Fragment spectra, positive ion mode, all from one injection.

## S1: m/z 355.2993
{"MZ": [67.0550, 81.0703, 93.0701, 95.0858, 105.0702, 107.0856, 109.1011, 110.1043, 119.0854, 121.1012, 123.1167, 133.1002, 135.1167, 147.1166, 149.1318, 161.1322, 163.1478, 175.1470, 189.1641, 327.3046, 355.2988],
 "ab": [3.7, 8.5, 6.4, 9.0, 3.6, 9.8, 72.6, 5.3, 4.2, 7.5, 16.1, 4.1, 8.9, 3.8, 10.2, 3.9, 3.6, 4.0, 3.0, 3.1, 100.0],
 "ion": ["C5H7+", "C6H9+", "C7H9+", "C7H11+", "C8H9+", "C8H11+", "C8H13+", "", "C9H11+", "", "", "", "", "C11H15+", "C11H17+", "C12H17+", "C12H19+", "C13H19+", "C14H21+", "C24H39+", "C25H39O+ precursor"]}
Annotation: Ion formula probably C25H39O+. tR 985 s.

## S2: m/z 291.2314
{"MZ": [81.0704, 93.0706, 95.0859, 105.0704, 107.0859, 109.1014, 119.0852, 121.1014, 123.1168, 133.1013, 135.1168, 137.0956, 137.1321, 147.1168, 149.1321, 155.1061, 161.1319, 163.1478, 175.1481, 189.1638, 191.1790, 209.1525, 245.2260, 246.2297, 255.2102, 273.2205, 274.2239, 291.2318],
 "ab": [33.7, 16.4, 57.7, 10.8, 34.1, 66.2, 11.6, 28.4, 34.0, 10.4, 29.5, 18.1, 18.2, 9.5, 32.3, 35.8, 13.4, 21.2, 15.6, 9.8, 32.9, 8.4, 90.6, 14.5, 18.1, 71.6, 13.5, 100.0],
 "ion": ["C6H9+", "C7H9+", "C7H11+", "C8H9+", "C8H11+", "C8H13+", "C9H11+", "", "", "", "", "C9H13O+", "", "C11H15+", "C11H17+", "C9H15O2+", "C12H17+", "C12H19+", "C13H19+", "C14H21+", "C14H23+", "C13H21O2+", "C18H29+", "", "C19H27+", "C19H29O+", "", "C19H31O2+ precursor"]}
Annotation: Ion formula C19H31O2+; adduct and structure open. tR 985 s.

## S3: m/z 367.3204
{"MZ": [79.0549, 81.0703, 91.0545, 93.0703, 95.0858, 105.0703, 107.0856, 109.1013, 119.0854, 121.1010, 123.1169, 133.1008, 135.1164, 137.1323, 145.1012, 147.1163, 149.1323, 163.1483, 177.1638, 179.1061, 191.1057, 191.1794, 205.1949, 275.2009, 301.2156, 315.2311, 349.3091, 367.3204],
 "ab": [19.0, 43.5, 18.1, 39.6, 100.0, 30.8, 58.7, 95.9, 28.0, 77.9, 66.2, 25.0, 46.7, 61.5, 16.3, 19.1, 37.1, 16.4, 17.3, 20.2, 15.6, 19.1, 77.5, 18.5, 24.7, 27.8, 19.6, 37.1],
 "ion": ["C6H7+", "C6H9+", "C7H7+", "C7H9+", "C7H11+", "C8H9+", "C8H11+", "C8H13+", "C9H11+", "", "", "", "", "", "C11H13+", "C11H15+", "C11H17+", "C12H19+", "C13H21+", "C11H15O2+", "", "C14H23+", "C15H25+", "", "", "", "C23H41O2+", "C23H43O3+ precursor"]}
Annotation: Ion formula C23H43O3+; adduct and structure open. tR 986 s.

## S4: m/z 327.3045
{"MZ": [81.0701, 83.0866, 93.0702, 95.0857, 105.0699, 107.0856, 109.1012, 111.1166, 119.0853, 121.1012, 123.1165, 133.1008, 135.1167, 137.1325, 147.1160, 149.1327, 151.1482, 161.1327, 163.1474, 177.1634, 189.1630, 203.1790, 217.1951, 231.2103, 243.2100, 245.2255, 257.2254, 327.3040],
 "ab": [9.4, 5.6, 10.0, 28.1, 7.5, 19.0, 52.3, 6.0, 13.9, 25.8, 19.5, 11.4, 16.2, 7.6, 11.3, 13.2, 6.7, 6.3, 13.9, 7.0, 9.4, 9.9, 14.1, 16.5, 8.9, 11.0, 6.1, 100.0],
 "ion": ["C6H9+", "C6H11+", "C7H9+", "C7H11+", "C8H9+", "C8H11+", "C8H13+", "C8H15+", "C9H11+", "", "", "", "", "", "C11H15+", "C11H17+", "C11H19+", "C12H17+", "C12H19+", "C13H21+", "C14H21+", "C15H23+", "C16H25+", "C17H27+", "C18H27+", "C18H29+", "C19H29+", "C24H39+ precursor"]}
Annotation: Ion formula C24H39+; adduct and structure open. tR 987 s.

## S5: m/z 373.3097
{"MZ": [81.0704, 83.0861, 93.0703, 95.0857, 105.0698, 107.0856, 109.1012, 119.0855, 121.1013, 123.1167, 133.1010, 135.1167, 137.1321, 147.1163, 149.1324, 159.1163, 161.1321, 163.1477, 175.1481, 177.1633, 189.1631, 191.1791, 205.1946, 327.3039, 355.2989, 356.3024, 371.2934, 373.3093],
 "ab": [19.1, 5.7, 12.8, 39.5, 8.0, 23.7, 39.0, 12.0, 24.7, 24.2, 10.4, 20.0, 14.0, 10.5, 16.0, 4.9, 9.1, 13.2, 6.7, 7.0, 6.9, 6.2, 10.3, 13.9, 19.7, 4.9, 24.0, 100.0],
 "ion": ["C6H9+", "C6H11+", "C7H9+", "C7H11+", "C8H9+", "C8H11+", "C8H13+", "C9H11+", "", "", "", "", "", "C11H15+", "C11H17+", "C12H15+", "C12H17+", "C12H19+", "C13H19+", "C13H21+", "C14H21+", "C14H23+", "C15H25+", "C24H39+", "C25H39O+", "", "", "C25H41O2+ precursor"]}
Annotation: Ion formula C25H41O2+; adduct and structure open. Class: Prenol lipids. tR 988 s.

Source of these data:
Sample origin: Tethya (sponge)
Run details: method: C18 reversed phase, positive ESI, Bruker ImpactII Qq-TOF; material: frozen sponge tissue; setting: Solomon Islands; extract: dichloromethane-methanol (1:1)
Study: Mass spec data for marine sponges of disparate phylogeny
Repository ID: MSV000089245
